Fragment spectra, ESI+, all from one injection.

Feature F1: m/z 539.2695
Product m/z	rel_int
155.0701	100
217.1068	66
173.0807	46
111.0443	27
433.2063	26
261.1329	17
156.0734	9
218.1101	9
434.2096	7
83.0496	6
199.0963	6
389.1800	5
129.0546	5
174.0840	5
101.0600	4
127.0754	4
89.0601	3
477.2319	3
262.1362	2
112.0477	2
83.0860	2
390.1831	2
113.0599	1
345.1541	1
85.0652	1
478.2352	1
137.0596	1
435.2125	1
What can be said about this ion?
Ion C24H43O13+, likely [M+H]+ of C24H42O13; structure open. Class: Carboxylic acids and derivatives. Estimated probability 0.99. RT = 3.5 min.
Assigned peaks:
  83.0496 C5H7O+
  111.0443 C6H7O2+
  129.0546 C6H9O3+
  199.0963 C10H15O4+
  217.1068 C10H17O5+
  261.1329 C12H21O6+
  389.1800 C18H29O9+
  433.2063 C20H33O10+
Ranked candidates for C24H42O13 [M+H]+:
  O=C(CCCCC(=O)OCCOCCOC(=O)CCCCC(=O)OCCOCCO)OCCOCCO (in silico): 0.13
  other: 0.87

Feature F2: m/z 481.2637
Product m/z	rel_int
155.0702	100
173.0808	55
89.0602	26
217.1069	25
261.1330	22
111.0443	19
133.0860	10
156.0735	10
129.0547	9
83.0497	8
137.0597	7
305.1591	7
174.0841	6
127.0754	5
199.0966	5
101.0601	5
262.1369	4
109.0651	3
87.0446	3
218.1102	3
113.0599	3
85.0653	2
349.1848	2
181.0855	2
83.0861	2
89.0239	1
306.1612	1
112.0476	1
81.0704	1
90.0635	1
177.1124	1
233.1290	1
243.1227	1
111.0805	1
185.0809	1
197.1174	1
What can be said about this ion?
Ion C22H41O11+, likely [M+H]+ of C22H40O11; structure open. Estimated probability 0.92. RT = 3.5 min.
Assigned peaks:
  83.0497 C5H7O+
  89.0602 C4H9O2+
  101.0601 C5H9O2+
  111.0443 C6H7O2+
  127.0754 C7H11O2+
  129.0547 C6H9O3+
  133.0860 C6H13O3+
  137.0597 C8H9O2+
  199.0966 C10H15O4+
  217.1069 C10H17O5+
  261.1330 C12H21O6+
  305.1591 C14H25O7+
Ranked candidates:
  O=C1CCCCC(=O)OCCOCCOCCOCCOCCOCCOCCOCCO1 as [M+H]+ (in silico): 0.09
  O=C(CCCCC(=O)OCCOCCOCCOCCO)OCCOCCOCCOCCO as [M+H-H2O]+: 0.04
  other: 0.87

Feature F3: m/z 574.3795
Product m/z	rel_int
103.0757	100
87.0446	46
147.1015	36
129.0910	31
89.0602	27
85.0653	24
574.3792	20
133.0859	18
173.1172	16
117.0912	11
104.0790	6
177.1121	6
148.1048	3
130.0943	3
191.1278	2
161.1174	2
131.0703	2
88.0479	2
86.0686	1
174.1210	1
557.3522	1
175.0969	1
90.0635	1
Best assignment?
Ion C26H56NO12+, likely [M+NH4]+ of C26H52O12; structure open. Class: Organooxygen compounds. Estimated probability 0.95. RT = 3.6 min.
Assigned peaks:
  85.0653 C5H9O+
  87.0446 C4H7O2+
  89.0602 C4H9O2+
  103.0757 C5H11O2+
  117.0912 C6H13O2+
  129.0910 C7H13O2+
  133.0859 C6H13O3+
  147.1015 C7H15O3+
  173.1172 C9H17O3+
  177.1121 C8H17O4+
  574.3792 C26H56NO12+ (precursor)
Ranked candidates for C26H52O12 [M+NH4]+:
  C=CCOCCOCCOCCOCCOCCOCCOCCOCCOCCOCCOCCOC: 0.50
  COCCOCCOCCOCCOCCOCCOCCOCCOCCOCCOC1CCCCO1: 0.06
  COCCOCCOCCOCCOCCOCCOCCOCCOCCOCCC(=O)OC(C)(C)C: 0.05
  other: 0.39

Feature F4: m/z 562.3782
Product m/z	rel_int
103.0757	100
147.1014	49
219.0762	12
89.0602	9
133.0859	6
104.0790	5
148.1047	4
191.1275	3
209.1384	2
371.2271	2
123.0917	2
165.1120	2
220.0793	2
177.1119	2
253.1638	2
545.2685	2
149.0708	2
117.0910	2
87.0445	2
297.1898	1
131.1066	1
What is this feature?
Ion C25H56NO12+, likely [M+NH4]+ of C25H52O12; structure open. Class: Organooxygen compounds. Estimated probability 0.96. RT = 3.6 min.
Assigned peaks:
  89.0602 C4H9O2+
  103.0757 C5H11O2+
  133.0859 C6H13O3+
  147.1014 C7H15O3+
Ranked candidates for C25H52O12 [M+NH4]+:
  COCCOCCOCCOCCCOCCOCCOCCOCCOCCOCCOCCOC (in silico): 0.07
  CCOCCOCCOCCOCCOCCOCCOCCOCCOCCOCCOCCOC: 0.06
  other: 0.87

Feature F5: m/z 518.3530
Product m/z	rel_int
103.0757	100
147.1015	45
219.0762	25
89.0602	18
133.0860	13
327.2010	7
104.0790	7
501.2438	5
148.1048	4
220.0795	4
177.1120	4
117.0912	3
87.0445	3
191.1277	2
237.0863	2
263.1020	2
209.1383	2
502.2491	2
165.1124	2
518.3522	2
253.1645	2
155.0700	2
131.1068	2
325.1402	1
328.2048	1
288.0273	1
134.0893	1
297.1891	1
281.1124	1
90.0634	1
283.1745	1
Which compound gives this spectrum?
Composition C23H52NO11+; not identified further. Estimated probability 0.94. RT = 3.5 min.
Assigned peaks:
  89.0602 C4H9O2+
  103.0757 C5H11O2+
  133.0860 C6H13O3+
  147.1015 C7H15O3+
  327.2010 C14H31O8+
  518.3522 C23H52NO11+ (precursor)

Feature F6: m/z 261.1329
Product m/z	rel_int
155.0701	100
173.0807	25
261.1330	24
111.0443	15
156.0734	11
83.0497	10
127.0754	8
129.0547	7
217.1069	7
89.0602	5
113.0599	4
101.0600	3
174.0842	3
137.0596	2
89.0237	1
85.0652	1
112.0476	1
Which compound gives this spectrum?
Composition C12H21O6+; not identified further. Possibly formed in the source. Estimated probability 0.90. RT = 3.5 min.
Assigned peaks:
  83.0497 C5H7O+
  89.0602 C4H9O2+
  111.0443 C6H7O2+
  127.0754 C7H11O2+
  129.0547 C6H9O3+
  217.1069 C10H17O5+ (C2H4O lost)
  261.1330 C12H21O6+ (precursor)

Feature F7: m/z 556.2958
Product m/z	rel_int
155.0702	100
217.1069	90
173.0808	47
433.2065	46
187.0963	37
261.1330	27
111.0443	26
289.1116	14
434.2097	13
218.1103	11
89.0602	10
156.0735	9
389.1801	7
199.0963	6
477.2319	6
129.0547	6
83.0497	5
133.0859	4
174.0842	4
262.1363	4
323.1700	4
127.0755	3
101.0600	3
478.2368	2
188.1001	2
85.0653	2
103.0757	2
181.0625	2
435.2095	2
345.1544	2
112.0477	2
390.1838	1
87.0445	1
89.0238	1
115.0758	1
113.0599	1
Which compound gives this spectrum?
Ion C24H46NO13+, likely [M+NH4]+ of C24H42O13; structure open. Class: Carboxylic acids and derivatives. Estimated probability 0.98. RT = 3.5 min.
Assigned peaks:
  83.0497 C5H7O+
  89.0602 C4H9O2+
  111.0443 C6H7O2+
  129.0547 C6H9O3+
  133.0859 C6H13O3+
  187.0963 C9H15O4+
  199.0963 C10H15O4+
  217.1069 C10H17O5+
  261.1330 C12H21O6+
  289.1116 C9H21O10+
  477.2319 C22H37O11+ (C2H9NO2 lost)
Ranked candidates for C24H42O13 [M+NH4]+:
  O=C(CCCCC(=O)OCCOCCOC(=O)CCCCC(=O)OCCOCCO)OCCOCCO (in silico): 0.18
  other: 0.82

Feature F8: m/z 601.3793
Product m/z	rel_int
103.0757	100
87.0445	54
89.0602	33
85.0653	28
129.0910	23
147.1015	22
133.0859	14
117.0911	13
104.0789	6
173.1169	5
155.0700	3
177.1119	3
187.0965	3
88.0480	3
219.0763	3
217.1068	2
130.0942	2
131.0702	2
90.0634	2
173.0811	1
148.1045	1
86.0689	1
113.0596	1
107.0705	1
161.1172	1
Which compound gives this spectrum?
Composition C28H57O13+; not identified further. Estimated probability 1.00. RT = 3.6 min.
Assigned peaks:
  85.0653 C5H9O+
  87.0445 C4H7O2+
  89.0602 C4H9O2+
  103.0757 C5H11O2+
  117.0911 C6H13O2+
  129.0910 C7H13O2+
  133.0859 C6H13O3+
  147.1015 C7H15O3+
  173.1169 C9H17O3+

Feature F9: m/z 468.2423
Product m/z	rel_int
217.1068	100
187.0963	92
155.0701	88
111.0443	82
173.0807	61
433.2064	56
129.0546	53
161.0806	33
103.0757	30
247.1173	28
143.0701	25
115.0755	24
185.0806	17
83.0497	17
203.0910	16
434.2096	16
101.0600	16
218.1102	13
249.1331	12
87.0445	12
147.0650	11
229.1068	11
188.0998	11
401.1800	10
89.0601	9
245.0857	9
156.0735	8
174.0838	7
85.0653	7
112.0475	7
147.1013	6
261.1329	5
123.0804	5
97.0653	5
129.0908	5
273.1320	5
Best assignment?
Ion C20H38NO11+, likely [M+NH4]+ of C20H34O11; structure open. Estimated probability 0.98. RT = 3.6 min.
Assigned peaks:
  83.0497 C5H7O+
  85.0653 C5H9O+
  87.0445 C4H7O2+
  89.0601 C4H9O2+
  97.0653 C6H9O+
  101.0600 C5H9O2+
  103.0757 C5H11O2+
  111.0443 C6H7O2+
  115.0755 C6H11O2+
  123.0804 C8H11O+
  129.0546 C6H9O3+
  129.0908 C7H13O2+
  143.0701 C7H11O3+
  147.0650 C6H11O4+
  147.1013 C7H15O3+
  161.0806 C7H13O4+
  185.0806 C9H13O4+
  187.0963 C9H15O4+
  203.0910 C9H15O5+
  217.1068 C10H17O5+
  229.1068 C11H17O5+
  245.0857 C7H17O9+
  247.1173 C11H19O6+
  249.1331 C11H21O6+
  261.1329 C12H21O6+
  273.1320 C13H21O6+
  401.1800 C19H29O9+ (CH9NO2 lost)
  433.2064 C20H33O10+ (H2O + NH3 lost)

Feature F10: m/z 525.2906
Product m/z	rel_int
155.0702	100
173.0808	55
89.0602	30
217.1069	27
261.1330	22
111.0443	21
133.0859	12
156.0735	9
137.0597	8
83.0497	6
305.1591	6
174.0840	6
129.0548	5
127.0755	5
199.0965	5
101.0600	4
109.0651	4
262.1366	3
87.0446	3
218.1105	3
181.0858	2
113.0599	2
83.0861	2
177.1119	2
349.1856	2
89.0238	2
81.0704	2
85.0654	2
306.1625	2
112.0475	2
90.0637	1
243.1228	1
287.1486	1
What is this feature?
Ion C24H45O12+, likely [M+H]+ of C24H44O12; structure open. Estimated probability 0.90. RT = 3.5 min.
Assigned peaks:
  83.0497 C5H7O+
  89.0602 C4H9O2+
  111.0443 C6H7O2+
  127.0755 C7H11O2+
  129.0548 C6H9O3+
  133.0859 C6H13O3+
  137.0597 C8H9O2+
  199.0965 C10H15O4+
  217.1069 C10H17O5+
  261.1330 C12H21O6+
  305.1591 C14H25O7+

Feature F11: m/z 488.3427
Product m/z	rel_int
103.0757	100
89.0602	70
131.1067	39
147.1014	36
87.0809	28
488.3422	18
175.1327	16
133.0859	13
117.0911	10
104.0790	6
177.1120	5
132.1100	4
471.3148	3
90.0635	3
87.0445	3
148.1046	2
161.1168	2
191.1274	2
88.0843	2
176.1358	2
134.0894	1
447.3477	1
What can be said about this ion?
Ion C22H50NO10+, likely [M+NH4]+ of C22H46O10; structure open. Estimated probability 1.00. RT = 3.6 min.
Assigned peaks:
  87.0809 C5H11O+
  89.0602 C4H9O2+
  103.0757 C5H11O2+
  117.0911 C6H13O2+
  131.1067 C7H15O2+
  133.0859 C6H13O3+
  147.1014 C7H15O3+
  175.1327 C9H19O3+
  177.1120 C8H17O4+
  488.3422 C22H50NO10+ (precursor)
Ranked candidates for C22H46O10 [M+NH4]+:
  CCCOCCOCCOCCOCCOCCOCCOCCOCCOCCOC: 0.49
  COCCOCCOCCOCCOCCOCCOCCOCCOCCOC(C)C: 0.14
  other: 0.37

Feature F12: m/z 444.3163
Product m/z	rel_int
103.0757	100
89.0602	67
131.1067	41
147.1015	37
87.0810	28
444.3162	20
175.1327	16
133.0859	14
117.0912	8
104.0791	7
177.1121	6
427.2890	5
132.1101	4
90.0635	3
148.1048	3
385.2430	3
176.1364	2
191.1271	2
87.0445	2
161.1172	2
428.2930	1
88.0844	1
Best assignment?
Ion C20H46NO9+, likely [M+NH4]+ of C20H42O9; structure open. Class: Organooxygen compounds. Estimated probability 1.00. RT = 3.5 min.
Assigned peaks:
  87.0810 C5H11O+
  89.0602 C4H9O2+
  103.0757 C5H11O2+
  117.0912 C6H13O2+
  131.1067 C7H15O2+
  133.0859 C6H13O3+
  147.1015 C7H15O3+
  175.1327 C9H19O3+
  177.1121 C8H17O4+
  427.2890 C20H43O9+ (NH3 lost)
  444.3162 C20H46NO9+ (precursor)
Ranked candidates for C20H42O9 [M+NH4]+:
  CCCOCCOCCOCCOCCOCCOCCOCCOCCOC: 0.35
  COCCOCCOCCOCCOCCOCCOCCOCCOC(C)C: 0.08
  other: 0.57

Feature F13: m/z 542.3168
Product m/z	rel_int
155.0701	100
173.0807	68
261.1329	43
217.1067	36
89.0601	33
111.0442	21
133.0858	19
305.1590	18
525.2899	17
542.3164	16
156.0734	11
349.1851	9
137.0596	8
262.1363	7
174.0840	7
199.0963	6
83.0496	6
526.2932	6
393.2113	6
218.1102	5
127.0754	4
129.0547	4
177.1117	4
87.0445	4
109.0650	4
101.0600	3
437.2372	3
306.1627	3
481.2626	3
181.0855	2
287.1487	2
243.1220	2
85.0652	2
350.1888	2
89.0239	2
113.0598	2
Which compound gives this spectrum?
Ion C24H48NO12+, likely [M+NH4]+ of C24H44O12; structure open. Class: Carboxylic acids and derivatives. Estimated probability 0.93. RT = 3.5 min.
Assigned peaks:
  83.0496 C5H7O+
  89.0601 C4H9O2+
  111.0442 C6H7O2+
  127.0754 C7H11O2+
  133.0858 C6H13O3+
  137.0596 C8H9O2+
  199.0963 C10H15O4+
  217.1067 C10H17O5+
  261.1329 C12H21O6+
  305.1590 C14H25O7+
  349.1851 C16H29O8+
  393.2113 C18H33O9+
  525.2899 C24H45O12+ (NH3 lost)
  542.3164 C24H48NO12+ (precursor)

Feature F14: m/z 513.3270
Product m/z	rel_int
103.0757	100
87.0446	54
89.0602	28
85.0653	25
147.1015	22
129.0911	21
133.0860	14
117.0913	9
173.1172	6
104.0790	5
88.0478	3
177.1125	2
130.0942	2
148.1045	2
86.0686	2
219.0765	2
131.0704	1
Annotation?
Composition C24H49O11+; not identified further. Estimated probability 0.99. RT = 3.5 min.
Assigned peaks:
  85.0653 C5H9O+
  87.0446 C4H7O2+
  89.0602 C4H9O2+
  103.0757 C5H11O2+
  117.0913 C6H13O2+
  129.0911 C7H13O2+
  133.0860 C6H13O3+
  147.1015 C7H15O3+
  173.1172 C9H17O3+

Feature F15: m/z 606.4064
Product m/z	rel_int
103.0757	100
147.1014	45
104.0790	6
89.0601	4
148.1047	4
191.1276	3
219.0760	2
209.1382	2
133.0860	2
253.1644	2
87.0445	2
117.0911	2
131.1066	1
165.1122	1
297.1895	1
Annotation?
Ion C27H60NO13+, likely [M+NH4]+ of C27H56O13; structure open. Class: Organooxygen compounds. Estimated probability 0.96. RT = 3.6 min.
Assigned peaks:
  89.0601 C4H9O2+
  103.0757 C5H11O2+
  147.1014 C7H15O3+
Ranked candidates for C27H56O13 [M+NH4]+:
  CCOCCOCCOCCOCCOCCOCCOCCOCCOCCOCCOCCOCCOC: 0.30
  other: 0.70

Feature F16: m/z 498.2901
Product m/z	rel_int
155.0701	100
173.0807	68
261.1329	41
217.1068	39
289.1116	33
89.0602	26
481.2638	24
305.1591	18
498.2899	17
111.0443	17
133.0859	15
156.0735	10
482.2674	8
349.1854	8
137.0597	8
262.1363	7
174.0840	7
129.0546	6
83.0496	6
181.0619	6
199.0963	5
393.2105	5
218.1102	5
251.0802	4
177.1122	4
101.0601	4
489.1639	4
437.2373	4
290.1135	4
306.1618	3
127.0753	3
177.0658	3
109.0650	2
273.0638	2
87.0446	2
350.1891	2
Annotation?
Ion C22H44NO11+, likely [M+NH4]+ of C22H40O11; structure open. Estimated probability 0.91. RT = 3.5 min.
Assigned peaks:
  83.0496 C5H7O+
  89.0602 C4H9O2+
  101.0601 C5H9O2+
  111.0443 C6H7O2+
  129.0546 C6H9O3+
  133.0859 C6H13O3+
  137.0597 C8H9O2+
  177.1122 C8H17O4+
  199.0963 C10H15O4+
  217.1068 C10H17O5+
  261.1329 C12H21O6+
  289.1116 C9H21O10+
  305.1591 C14H25O7+
  349.1854 C16H29O8+
  393.2105 C18H33O9+
  481.2638 C22H41O11+ (NH3 lost)
  498.2899 C22H44NO11+ (precursor)

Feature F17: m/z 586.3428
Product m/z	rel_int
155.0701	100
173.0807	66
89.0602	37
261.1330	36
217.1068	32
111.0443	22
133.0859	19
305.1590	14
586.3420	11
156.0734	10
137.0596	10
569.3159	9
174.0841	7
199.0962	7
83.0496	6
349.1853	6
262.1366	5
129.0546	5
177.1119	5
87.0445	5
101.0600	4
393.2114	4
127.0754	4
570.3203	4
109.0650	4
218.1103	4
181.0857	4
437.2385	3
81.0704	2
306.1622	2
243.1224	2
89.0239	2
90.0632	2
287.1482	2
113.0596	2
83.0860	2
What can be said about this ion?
Ion C26H52NO13+, likely [M+NH4]+ of C26H48O13; structure open. Estimated probability 0.92. RT = 3.6 min.
Assigned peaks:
  83.0496 C5H7O+
  87.0445 C4H7O2+
  89.0602 C4H9O2+
  101.0600 C5H9O2+
  111.0443 C6H7O2+
  129.0546 C6H9O3+
  133.0859 C6H13O3+
  137.0596 C8H9O2+
  177.1119 C8H17O4+
  199.0962 C10H15O4+
  217.1068 C10H17O5+
  261.1330 C12H21O6+
  305.1590 C14H25O7+
  349.1853 C16H29O8+
  393.2114 C18H33O9+
  569.3159 C26H49O13+ (NH3 lost)
  586.3420 C26H52NO13+ (precursor)

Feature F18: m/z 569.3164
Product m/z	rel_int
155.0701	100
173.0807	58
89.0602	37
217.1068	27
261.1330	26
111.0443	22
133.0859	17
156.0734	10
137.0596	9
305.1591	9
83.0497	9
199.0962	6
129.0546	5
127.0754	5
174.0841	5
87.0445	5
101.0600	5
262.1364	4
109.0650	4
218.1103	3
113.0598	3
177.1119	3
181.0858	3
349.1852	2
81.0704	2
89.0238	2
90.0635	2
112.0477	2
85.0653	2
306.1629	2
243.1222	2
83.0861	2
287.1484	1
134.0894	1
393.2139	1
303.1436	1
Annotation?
Composition C26H49O13+; not identified further. Estimated probability 0.94. RT = 3.6 min.
Assigned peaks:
  83.0497 C5H7O+
  87.0445 C4H7O2+
  89.0602 C4H9O2+
  101.0600 C5H9O2+
  109.0650 C7H9O+
  111.0443 C6H7O2+
  127.0754 C7H11O2+
  129.0546 C6H9O3+
  133.0859 C6H13O3+
  137.0596 C8H9O2+
  199.0962 C10H15O4+
  217.1068 C10H17O5+
  261.1330 C12H21O6+
  305.1591 C14H25O7+

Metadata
Species: Homo sapiens
Acquired on: Q Exactive
Study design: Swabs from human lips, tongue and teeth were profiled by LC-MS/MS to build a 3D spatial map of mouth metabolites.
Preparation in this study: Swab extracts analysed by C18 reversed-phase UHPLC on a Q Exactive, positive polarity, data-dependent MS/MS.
Method: C18 RP-UHPLC, Q Exactive, positive mode
Material: mouth swab
Study: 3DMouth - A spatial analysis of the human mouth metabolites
Tags: Human, Swab, Mouth, Teeth
